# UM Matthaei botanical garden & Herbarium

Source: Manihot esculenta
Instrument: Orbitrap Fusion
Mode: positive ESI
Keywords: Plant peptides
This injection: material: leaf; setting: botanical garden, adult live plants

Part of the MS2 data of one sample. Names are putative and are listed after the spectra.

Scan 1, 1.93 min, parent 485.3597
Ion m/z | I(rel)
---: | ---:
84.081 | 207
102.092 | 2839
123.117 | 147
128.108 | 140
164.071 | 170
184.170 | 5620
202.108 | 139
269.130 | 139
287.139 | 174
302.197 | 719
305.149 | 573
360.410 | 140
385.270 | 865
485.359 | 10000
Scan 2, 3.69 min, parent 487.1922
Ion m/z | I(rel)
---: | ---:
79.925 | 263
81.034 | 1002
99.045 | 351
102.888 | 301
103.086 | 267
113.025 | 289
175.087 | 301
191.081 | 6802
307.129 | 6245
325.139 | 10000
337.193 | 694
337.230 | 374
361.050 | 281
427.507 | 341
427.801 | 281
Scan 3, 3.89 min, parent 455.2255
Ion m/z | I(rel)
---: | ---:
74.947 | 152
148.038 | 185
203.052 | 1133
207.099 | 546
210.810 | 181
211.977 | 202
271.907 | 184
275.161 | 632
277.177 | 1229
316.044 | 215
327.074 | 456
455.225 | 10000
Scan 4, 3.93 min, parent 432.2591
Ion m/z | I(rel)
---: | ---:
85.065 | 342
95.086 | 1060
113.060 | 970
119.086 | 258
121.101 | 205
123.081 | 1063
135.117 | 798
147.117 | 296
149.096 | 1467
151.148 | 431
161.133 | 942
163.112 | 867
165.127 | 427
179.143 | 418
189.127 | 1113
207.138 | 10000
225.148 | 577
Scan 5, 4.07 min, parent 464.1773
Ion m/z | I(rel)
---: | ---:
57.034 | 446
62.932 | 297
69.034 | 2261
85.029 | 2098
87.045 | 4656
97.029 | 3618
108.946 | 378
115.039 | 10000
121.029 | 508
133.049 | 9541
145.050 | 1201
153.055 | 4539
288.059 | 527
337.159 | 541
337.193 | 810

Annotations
1 (485.3597): C26H49N2O6+; most likely C26H48N2O6 as [M+H]+. No structure assigned. Class: Piperidines.
Chance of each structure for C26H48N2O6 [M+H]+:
CC1(C)CC(OC(=O)CCC(=O)OC2CC(C)(C)N(CCO)C(C)(C)C2)CC(C)(C)N1CCO (49%)
CCON1C(C)(C)CC(OC(=O)CCC(=O)OC2CC(C)(C)N(OCC)C(C)(C)C2)CC1(C)C (5%)
other (46%)
2 (487.1922): The ion is C21H31N2O11+.
3 (455.2255): C21H36NaO9+; most likely C21H36O9 as [M+Na]+. No structure assigned.
4 (432.2591): C21H38NO8+; most likely C21H34O8 as [M+NH4]+. No structure assigned.
5 (464.1773): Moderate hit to Gaultherin, COC(=O)c1ccccc1OC1OC(COC2OCC(O)C(O)C2O)C(O)C(O)C1O; C19H26O12 as [M+NH4]+. The formula is firmer than the structure. (Organooxygen compounds)
